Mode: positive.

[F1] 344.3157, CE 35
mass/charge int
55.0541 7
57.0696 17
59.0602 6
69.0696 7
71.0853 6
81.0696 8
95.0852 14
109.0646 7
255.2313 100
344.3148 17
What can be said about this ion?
Composition C20H42NO3+; not identified further. Retention 9.0 min.
Chance of each structure for C20H42NO3 [M]+: CCCCCCCCCCCCCC(=O)OCC[N+](C)(C)CCO (in silico) 0.13 | not listed 0.87
Assigned peaks: 55.0541: C4H7+ | 57.0696: C4H9+ | 69.0696: C5H9+ | 71.0853: C5H11+ | 81.0696: C6H9+ | 95.0852: C7H11+ | 109.0646: C7H9O+ | 255.2313: C16H31O2+ (C4H11NO lost) | 344.3148: precursor

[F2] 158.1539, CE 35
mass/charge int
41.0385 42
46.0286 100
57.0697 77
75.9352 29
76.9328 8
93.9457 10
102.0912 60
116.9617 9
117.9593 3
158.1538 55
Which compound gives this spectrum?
Likely formula C9H19NO ([M+H]+, ion C9H20NO+). Class: Carboxylic acids and derivatives. Retention 8.7 min.
Assigned peaks: 41.0385: C3H5+ | 46.0286: CH4NO+ | 57.0697: C4H9+ | 102.0912: C5H12NO+ (C4H8 lost) | 158.1538: precursor

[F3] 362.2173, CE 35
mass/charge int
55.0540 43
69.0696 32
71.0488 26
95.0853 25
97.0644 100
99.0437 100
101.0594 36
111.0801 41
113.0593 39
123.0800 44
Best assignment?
Composition C17H32NO7+; not identified further. Retention 9.1 min.
Assigned peaks: 55.0540: C4H7+ | 69.0696: C5H9+ | 71.0488: C4H7O+ | 95.0853: C7H11+ | 97.0644: C6H9O+ | 99.0437: C5H7O2+ | 101.0594: C5H9O2+ | 111.0801: C7H11O+ | 113.0593: C6H9O2+ | 123.0800: C8H11O+

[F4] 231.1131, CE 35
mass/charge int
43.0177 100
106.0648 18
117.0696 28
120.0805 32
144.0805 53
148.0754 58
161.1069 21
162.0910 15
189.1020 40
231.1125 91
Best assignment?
Composition C13H15N2O2+; not identified further. Retention 8.8 min.
Assigned peaks: 43.0177: C2H3O+ | 106.0648: C7H8N+ | 117.0696: C9H9+ | 120.0805: C8H10N+ | 144.0805: C10H10N+ (C3H5NO2 lost) | 148.0754: C9H10NO+ (C4H5NO lost) | 161.1069: C10H13N2+ (C3H2O2 lost) | 162.0910: C10H12NO+ (C3H3NO lost) | 189.1020: C11H13N2O+ (C2H2O lost) | 231.1125: precursor

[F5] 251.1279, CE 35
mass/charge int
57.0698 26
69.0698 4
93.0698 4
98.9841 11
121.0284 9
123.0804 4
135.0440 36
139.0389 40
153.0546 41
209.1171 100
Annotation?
Likely formula C14H18O4 ([M+H]+, ion C14H19O4+). Retention 9.0 min.
Assigned peaks: 57.0698: C4H9+ | 121.0284: C7H5O2+ | 135.0440: C8H7O2+ | 139.0389: C7H7O3+ | 153.0546: C8H9O3+ (C6H10O lost) | 209.1171: C12H17O3+ (C2H2O lost)

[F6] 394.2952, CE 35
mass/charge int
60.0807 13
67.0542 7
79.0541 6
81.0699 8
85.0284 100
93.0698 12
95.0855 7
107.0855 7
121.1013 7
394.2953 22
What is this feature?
Composition C23H40NO4+; not identified further. Retention 8.7 min.
Assigned peaks: 60.0807: C3H10N+ | 67.0542: C5H7+ | 79.0541: C6H7+ | 81.0699: C6H9+ | 85.0284: C4H5O2+ | 93.0698: C7H9+ | 95.0855: C7H11+ | 107.0855: C8H11+ | 121.1013: C9H13+ | 394.2953: precursor

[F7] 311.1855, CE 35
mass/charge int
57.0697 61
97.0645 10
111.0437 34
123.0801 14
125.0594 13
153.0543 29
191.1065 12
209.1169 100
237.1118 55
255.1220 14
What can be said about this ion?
Likely formula C17H26O5 ([M+H]+, ion C17H27O5+). Retention 9.1 min.
Assigned peaks: 57.0697: C4H9+ | 97.0645: C6H9O+ | 111.0437: C6H7O2+ | 123.0801: C8H11O+ | 125.0594: C7H9O2+ | 153.0543: C8H9O3+ | 191.1065: C12H15O2+ | 209.1169: C12H17O3+ | 237.1118: C13H17O4+ (C4H10O lost) | 255.1220: C13H19O5+ (C4H8 lost)

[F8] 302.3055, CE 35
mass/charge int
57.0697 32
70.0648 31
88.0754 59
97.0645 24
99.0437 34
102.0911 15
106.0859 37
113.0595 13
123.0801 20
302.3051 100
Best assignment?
Composition C18H40NO2+; not identified further. Retention 8.8 min.
Assigned peaks: 57.0697: C4H9+ | 97.0645: C6H9O+ | 302.3051: precursor

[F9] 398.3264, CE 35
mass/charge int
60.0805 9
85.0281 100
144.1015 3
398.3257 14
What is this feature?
Composition C23H44NO4+; not identified further. Retention 9.1 min.
Assigned peaks: 60.0805: C3H10N+ | 85.0281: C4H5O2+ | 398.3257: precursor

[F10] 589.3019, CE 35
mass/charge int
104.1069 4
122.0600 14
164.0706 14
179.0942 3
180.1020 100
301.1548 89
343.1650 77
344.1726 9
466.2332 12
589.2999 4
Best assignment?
Likely formula C33H40N4O6 ([M+H]+, ion C33H41N4O6+). Retention 8.7 min.
Chance of each structure for C33H40N4O6 [M+H]+: C=CC1=C(C)C(Cc2[nH]c(Cc3[nH]c(CC4NC(=O)C(C)=C4C=C)c(C)c3CCC(=O)O)c(CCC(=O)O)c2C)NC1=O 0.23 | CCC1=C(C)C(=O)NC1=Cc1[nH]c(Cc2[nH]c(C=C3NC(=O)C(C)=C3CC)c(C)c2CCC(=O)O)c(CCC(=O)O)c1C 0.03 | C=CC1=C(C)C(Cc2[nH]c(Cc3[nH]c(CC4NC(=O)C(C=C)=C4C)c(C)c3CCC(=O)O)c(CCC(=O)O)c2C)NC1=O (in silico) 0.03 | not listed 0.71
Assigned peaks: 104.1069: C5H14NO+ | 122.0600: C7H8NO+ | 164.0706: C9H10NO2+ | 180.1020: C10H14NO2+ | 301.1548: C17H21N2O3+ | 343.1650: C19H23N2O4+ | 466.2332: C26H32N3O5+ | 589.2999: precursor

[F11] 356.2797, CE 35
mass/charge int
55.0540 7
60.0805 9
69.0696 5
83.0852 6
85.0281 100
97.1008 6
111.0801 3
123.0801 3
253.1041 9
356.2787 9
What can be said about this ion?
Composition C20H38NO4+; not identified further. Retention 8.5 min.
Assigned peaks: 55.0540: C4H7+ | 60.0805: C3H10N+ | 69.0696: C5H9+ | 83.0852: C6H11+ | 85.0281: C4H5O2+ | 97.1008: C7H13+ | 356.2787: precursor

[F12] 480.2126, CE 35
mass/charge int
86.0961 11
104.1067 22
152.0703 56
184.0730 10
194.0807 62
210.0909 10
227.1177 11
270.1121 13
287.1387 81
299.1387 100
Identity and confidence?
Likely formula C26H29N3O6 ([M+H]+, ion C26H30N3O6+). Retention 8.9 min.
Chance of each structure for C26H29N3O6 [M+H]+: C=CC1=C(C)C(=O)NC1=Cc1[nH]c(Cc2[nH]c(C=O)c(C)c2CCC(=O)O)c(CCC(=O)O)c1C 0.15 | C=CC1=C(C)C(=Cc2[nH]c(Cc3[nH]c(C=O)c(C)c3CCC(=O)O)c(CCC(=O)O)c2C)NC1=O 0.15 | not listed 0.70
Assigned peaks: 86.0961: C5H12N+ | 104.1067: C5H14NO+ | 152.0703: C8H10NO2+ | 184.0730: C9H12O4+• | 194.0807: C10H12NO3+ | 210.0909: C14H12NO+ | 227.1177: C14H15N2O+ | 270.1121: C16H16NO3+ | 287.1387: C16H19N2O3+ | 299.1387: C17H19N2O3+

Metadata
Species: Homo sapiens
Instrument: Thermo Orbitrap Fusion Lumos Tribrid
Study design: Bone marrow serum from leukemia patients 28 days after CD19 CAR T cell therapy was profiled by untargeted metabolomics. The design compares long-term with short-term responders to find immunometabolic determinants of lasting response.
Material: bone marrow serum
Time: day 28 after CAR T infusion
Treatment: CD19 CAR T cell therapy
Clinical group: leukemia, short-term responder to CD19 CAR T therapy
Method: reversed-phase positive
Title: Immunometabolic determinants of long-term response in bone marrow of the leukemia patients receiving CD19 CAR T cell therapy
Accession: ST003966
